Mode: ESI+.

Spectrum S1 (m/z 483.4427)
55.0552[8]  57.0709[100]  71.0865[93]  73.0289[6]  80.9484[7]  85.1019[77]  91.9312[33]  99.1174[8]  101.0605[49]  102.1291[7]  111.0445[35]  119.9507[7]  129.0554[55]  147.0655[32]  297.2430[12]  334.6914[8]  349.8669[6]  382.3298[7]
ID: Peaks explained: 129.0554 C6H9O3+, 85.1019 C6H13+, 71.0865 C5H11+, 57.0709 C4H9+. Ion C30H59O4+, likely [M+H]+ of C30H58O4; structure open. (p = 0.97). Retention time: 12 s.
Ranked candidates for C30H58O4 [M+H]+: 0.24 bis(10-methylundecyl) hexanedioate, CC(C)CCCCCCCCCOC(=O)CCCCC(=O)OCCCCCCCCCC(C)C | 0.09 didodecyl hexanedioate, CCCCCCCCCCCCOC(=O)CCCCC(=O)OCCCCCCCCCCCC | 0.05 bis(2-ethyldecyl) hexanedioate, CCCCCCCCC(CC)COC(=O)CCCCC(=O)OCC(CC)CCCCCCCC | 0.04 bis(2-butyloctyl) hexanedioate, CCCCCCC(CCCC)COC(=O)CCCCC(=O)OCC(CCCC)CCCCCC | 0.58 something else

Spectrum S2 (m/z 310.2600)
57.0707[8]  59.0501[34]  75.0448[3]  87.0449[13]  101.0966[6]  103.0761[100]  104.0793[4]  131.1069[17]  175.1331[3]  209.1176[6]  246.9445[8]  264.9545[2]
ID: Assigned ions: 131.1069 C7H15O2+, 103.0761 C5H11O2+, 101.0966 C6H13O+, 87.0449 C4H7O2+, 59.0501 C3H7O+, 57.0707 C4H9+. Ion C15H36NO5+, likely [M+NH4]+ of C15H32O5; structure open. Likely class: Organooxygen compounds. (p = 0.97). Retention time: 14 s.
Ranked candidates for C15H32O5 [M+NH4]+: 0.19 CCCCOCCOCCOCOCCOCCCC (in silico) | 0.81 something else

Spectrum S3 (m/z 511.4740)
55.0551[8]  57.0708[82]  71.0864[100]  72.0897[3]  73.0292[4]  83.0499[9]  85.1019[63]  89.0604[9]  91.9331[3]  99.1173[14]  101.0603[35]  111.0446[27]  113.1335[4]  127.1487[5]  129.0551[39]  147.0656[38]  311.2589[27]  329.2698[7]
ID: Main product ions: 71.0864 C5H11+, 57.0708 C4H9+. The ion is C32H63O4+. (p = 0.99). Retention time: 28 s.

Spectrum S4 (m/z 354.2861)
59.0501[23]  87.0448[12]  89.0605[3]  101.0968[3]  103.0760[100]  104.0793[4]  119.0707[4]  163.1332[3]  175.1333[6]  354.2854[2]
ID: Fragment formulas: 175.1333 C9H19O3+, 103.0760 C5H11O2+, 87.0448 C4H7O2+, 59.0501 C3H7O+. Ion C17H40NO6+, likely [M+NH4]+ of C17H36O6; structure open. (p = 0.95). Retention time: 49 s.
Ranked candidates for C17H36O6 [M+NH4]+: 0.42 CCCCOCCOCCOCOCCOCCOCCCC | 0.58 something else

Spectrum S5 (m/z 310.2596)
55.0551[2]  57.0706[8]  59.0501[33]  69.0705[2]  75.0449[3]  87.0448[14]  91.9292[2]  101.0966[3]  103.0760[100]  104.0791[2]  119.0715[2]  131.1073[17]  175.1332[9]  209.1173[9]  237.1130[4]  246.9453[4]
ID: Fragments: 131.1073 C7H15O2+, 103.0760 C5H11O2+, 87.0448 C4H7O2+, 59.0501 C3H7O+. Ion C15H36NO5+, likely [M+NH4]+ of C15H32O5; structure open. Likely class: Organooxygen compounds. (p = 0.97). Retention time: 57 s.
Ranked candidates for C15H32O5 [M+NH4]+: 0.19 CCCCOCCOCCOCOCCOCCCC (in silico) | 0.81 something else

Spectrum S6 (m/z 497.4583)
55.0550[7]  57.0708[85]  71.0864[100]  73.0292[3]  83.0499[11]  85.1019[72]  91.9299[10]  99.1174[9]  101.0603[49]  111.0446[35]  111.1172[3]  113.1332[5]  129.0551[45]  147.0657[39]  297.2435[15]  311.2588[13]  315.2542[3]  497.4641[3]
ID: Peaks explained: 71.0864 C5H11+, 57.0708 C4H9+. The ion is C31H61O4+. Likely class: Fatty Acyls. (p = 0.99). Retention time: 61 s.

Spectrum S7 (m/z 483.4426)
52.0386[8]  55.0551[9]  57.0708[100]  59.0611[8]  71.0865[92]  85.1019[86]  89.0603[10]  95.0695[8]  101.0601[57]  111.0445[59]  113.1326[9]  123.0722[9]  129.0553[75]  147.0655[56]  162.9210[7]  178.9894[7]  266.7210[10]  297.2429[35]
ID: Ion C30H59O4+, likely [M+H]+ of C30H58O4; structure open. Likely class: Fatty Acyls. (p = 0.97). Retention time: 64 s.
Ranked candidates for C30H58O4 [M+H]+: 0.24 bis(10-methylundecyl) hexanedioate, CC(C)CCCCCCCCCOC(=O)CCCCC(=O)OCCCCCCCCCC(C)C | 0.09 didodecyl hexanedioate, CCCCCCCCCCCCOC(=O)CCCCC(=O)OCCCCCCCCCCCC | 0.05 bis(2-ethyldecyl) hexanedioate, CCCCCCCCC(CC)COC(=O)CCCCC(=O)OCC(CC)CCCCCCCC | 0.04 bis(2-butyloctyl) hexanedioate, CCCCCCC(CCCC)COC(=O)CCCCC(=O)OCC(CCCC)CCCCCC | 0.58 something else

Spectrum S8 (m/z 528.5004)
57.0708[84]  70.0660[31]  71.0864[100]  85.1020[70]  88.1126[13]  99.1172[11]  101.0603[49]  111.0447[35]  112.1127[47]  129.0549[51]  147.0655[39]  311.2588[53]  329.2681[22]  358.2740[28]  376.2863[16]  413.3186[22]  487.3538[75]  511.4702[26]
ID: The ion is C32H66NO4+. (p = 1.00). Retention time: 97 s.

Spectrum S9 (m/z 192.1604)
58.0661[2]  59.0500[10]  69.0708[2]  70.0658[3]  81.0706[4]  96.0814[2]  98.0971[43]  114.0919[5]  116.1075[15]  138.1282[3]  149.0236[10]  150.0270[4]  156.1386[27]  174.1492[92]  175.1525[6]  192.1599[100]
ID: Losses: H2O (water) to 174.1492, H4O2 (two waters) to 156.1386. Neutral formula C9H21NO3 ([M+H]+); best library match Triisopropanolamine, SMILES C(C(C)O)N(CC(C)O)CC(C)O. A positional isomer or stereoisomer could give the same spectrum. Retention time: 100 s.

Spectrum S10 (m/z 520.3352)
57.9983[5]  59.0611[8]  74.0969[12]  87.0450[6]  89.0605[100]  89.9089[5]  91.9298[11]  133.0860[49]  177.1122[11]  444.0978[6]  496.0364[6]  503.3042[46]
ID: Fragments: 177.1122 C8H17O4+, 133.0860 C6H13O3+, 89.0605 C4H9O2+, 87.0450 C4H7O2+. [M+NH4]+ of C22H46O12: undecaethylene glycol, OCCOCCOCCOCCOCCOCCOCCOCCOCCOCCOCCO. (p = 0.92). Retention time: 103 s.
Ranked candidates for C22H46O12 [M+NH4]+: 0.92 undecaethylene glycol, OCCOCCOCCOCCOCCOCCOCCOCCOCCOCCOCCO | 0.08 something else

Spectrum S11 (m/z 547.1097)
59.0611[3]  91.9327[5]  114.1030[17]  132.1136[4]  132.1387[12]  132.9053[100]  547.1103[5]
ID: Not annotated. Retention time: 129 s.

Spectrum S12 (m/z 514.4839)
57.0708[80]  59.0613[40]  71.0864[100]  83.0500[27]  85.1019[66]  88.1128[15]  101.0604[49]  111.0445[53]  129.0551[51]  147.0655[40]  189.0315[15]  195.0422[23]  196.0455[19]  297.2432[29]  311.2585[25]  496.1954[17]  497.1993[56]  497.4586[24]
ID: Main product ions: 71.0864 C5H11+, 57.0708 C4H9+. Ion C31H64NO4+, likely [M+NH4]+ of C31H60O4; structure open. Likely class: Fatty Acyls. (p = 0.96). Retention time: 135 s.
Ranked candidates for C31H60O4 [M+NH4]+: 0.11 1-O-dodecyl 6-O-tridecyl hexanedioate, CCCCCCCCCCCCCOC(=O)CCCCC(=O)OCCCCCCCCCCCC | 0.04 CC(C)CCCCCCCCCCOC(=O)CCCCC(=O)OCCCCCCCCCC(C)C (in silico) | 0.85 something else

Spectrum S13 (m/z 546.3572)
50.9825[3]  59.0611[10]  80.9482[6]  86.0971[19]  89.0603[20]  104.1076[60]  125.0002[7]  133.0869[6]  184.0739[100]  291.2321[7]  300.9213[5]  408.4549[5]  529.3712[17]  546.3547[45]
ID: Peaks explained: 184.0739 C5H15NO4P+, 104.1076 C5H14NO+, 86.0971 C5H12N+. lysophosphatidylcholine; LPC 20:3; C28H52NO7P; [M+H]+. The chain is known only by its carbons and double bonds. Retention time: 215 s.

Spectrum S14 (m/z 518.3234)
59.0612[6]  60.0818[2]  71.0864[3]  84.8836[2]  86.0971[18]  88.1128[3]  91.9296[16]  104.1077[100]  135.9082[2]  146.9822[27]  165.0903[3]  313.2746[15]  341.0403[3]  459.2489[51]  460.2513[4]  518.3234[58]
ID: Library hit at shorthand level: LPC 16:0 | C24H50NO7P | [M+Na]+. (lysophosphatidylcholine). Retention time: 231 s.

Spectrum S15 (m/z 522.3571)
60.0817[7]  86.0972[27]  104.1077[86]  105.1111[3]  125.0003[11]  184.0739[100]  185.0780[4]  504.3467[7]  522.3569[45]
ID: Fragment formulas: 184.0739 C5H15NO4P+, 104.1077 C5H14NO+. Lipid: LPC 18:1 (C26H52NO7P, [M+H]+). The chain is known only by its carbons and double bonds. Retention time: 244 s.

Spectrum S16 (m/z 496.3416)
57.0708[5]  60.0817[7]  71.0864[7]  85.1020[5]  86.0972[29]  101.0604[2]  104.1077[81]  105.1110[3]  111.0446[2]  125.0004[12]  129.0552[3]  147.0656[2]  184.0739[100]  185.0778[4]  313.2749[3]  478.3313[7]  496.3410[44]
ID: Fragments: 184.0739 C5H15NO4P+, 125.0004 C2H6O4P+, 104.1077 C5H14NO+, 86.0972 C5H12N+. lysophosphatidylcholine; LPC 16:0; C24H50NO7P; [M+H]+. Retention time: 245 s.

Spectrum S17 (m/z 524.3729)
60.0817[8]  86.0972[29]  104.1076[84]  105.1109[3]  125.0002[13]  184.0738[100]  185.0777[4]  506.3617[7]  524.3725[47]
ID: Fragment formulas: 184.0738 C5H15NO4P+, 125.0002 C2H6O4P+, 104.1076 C5H14NO+, 86.0972 C5H12N+. Level 3: LPC 18:0 | C26H54NO7P | [M+H]+. Branching and the place of the chain on the backbone are not determined. Retention time: 297 s.

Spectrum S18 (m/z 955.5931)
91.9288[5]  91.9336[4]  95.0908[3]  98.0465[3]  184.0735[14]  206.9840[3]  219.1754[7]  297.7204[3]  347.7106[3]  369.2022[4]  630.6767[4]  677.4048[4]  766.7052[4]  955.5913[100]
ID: No confident match or formula. Retention time: 388 s.

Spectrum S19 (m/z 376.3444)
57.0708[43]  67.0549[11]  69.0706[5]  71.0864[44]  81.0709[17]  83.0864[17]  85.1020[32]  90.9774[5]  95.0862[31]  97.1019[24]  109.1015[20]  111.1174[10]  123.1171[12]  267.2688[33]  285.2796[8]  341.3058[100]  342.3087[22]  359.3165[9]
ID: Level 3: C21H42O4 | [M+NH4]+ | MG 18:0 or isomer. Branching and the place of the chain on the backbone are not determined. Compound class: monoacylglycerol. Retention time: 402 s.

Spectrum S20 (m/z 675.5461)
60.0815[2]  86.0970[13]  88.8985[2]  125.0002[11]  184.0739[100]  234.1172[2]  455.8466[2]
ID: Main product ions: 184.0739 C5H15NO4P+, 125.0002 C2H6O4P+, 86.0970 C5H12N+. sphingomyelin; SM 32:1;O2; C37H75N2O6P; [M+H]+. Retention time: 603 s.

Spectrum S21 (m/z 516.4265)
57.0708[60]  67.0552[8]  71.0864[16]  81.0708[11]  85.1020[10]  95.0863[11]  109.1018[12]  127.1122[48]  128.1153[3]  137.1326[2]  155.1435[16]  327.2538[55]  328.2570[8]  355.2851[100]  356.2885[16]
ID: Peaks explained: 355.2851 C21H39O4+, 327.2538 C19H35O4+, 155.1435 C10H19O+, 127.1122 C8H15O+, 71.0864 C5H11+, 57.0708 C4H9+. Ion C29H58NO6+, likely [M+NH4]+ of C29H54O6; structure open. (p = 0.98). Retention time: 633 s.

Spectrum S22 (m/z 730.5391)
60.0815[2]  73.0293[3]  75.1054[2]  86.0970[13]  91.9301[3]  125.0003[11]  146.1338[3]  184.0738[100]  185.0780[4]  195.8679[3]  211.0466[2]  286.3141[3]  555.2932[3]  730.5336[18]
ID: Assigned ions: 184.0738 C5H15NO4P+, 125.0003 C2H6O4P+, 86.0970 C5H12N+. Level 3: PC 32:2 | C40H76NO8P | [M+H]+. Sum composition; the individual chains are not resolved. Retention time: 659 s.

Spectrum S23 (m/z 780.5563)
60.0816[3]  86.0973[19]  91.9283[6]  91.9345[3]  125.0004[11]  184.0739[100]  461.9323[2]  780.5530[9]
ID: Peaks explained: 184.0739 C5H15NO4P+, 86.0973 C5H12N+. Lipid: PC 36:5 (C44H78NO8P, [M+H]+). Retention time: 668 s.

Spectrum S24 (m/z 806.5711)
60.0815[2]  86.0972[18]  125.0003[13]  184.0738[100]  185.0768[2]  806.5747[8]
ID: Peaks explained: 184.0738 C5H15NO4P+, 125.0003 C2H6O4P+, 86.0972 C5H12N+. PC 38:6, C46H80NO8P, [M+H]+; phosphatidylcholine by its class-specific fragments. Retention time: 673 s.

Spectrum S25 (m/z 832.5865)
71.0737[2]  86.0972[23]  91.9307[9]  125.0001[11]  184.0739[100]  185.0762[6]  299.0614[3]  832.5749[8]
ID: Main product ions: 184.0739 C5H15NO4P+, 125.0001 C2H6O4P+, 86.0972 C5H12N+. Lipid: PC 40:7 (C48H82NO8P, [M+H]+). Sum composition; the individual chains are not resolved. Retention time: 725 s.

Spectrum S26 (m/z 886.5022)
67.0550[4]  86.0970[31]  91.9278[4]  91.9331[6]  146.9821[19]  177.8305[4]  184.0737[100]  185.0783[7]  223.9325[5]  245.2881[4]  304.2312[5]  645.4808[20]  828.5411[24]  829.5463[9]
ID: Not annotated. Retention time: 727 s.

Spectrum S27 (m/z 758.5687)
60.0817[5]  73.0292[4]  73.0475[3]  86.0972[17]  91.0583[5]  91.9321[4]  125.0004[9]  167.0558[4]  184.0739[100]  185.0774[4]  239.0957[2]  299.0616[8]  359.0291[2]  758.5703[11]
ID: Fragment formulas: 184.0739 C5H15NO4P+, 125.0004 C2H6O4P+, 86.0972 C5H12N+. PC 34:2, C42H80NO8P, [M+H]+; phosphatidylcholine by its class-specific fragments. Retention time: 738 s.

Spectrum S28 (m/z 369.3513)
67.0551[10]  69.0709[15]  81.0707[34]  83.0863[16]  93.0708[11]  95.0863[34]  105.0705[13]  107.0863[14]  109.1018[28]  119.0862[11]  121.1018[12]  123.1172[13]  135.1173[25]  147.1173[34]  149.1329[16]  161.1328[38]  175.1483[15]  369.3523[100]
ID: Peaks explained: 161.1328 C12H17+, 95.0863 C7H11+. The ion is C27H45+. (p = 1.00). Retention time: 742 s.

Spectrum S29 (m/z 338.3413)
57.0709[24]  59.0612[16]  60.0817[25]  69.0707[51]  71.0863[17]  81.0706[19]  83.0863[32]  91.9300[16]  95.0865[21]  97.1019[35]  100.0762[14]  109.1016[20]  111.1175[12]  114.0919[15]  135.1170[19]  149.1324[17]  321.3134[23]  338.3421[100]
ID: Assigned ions: 97.1019 C7H13+, 83.0863 C6H11+, 69.0707 C5H9+, 57.0709 C4H9+. [M+H]+ of C22H43NO. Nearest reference: FA 22:1 amide; the fit is partial. Compound class: fatty acid amide. Retention time: 745 s.

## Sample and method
Organism or sample type: Homo sapiens
Mass spectrometer: Q-Exactive
Preparation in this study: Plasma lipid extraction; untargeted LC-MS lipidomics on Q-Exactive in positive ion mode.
Clinical group: early-stage lung cancer
Method: positive mode LC-MS, Q-Exactive
Material: plasma
Dataset: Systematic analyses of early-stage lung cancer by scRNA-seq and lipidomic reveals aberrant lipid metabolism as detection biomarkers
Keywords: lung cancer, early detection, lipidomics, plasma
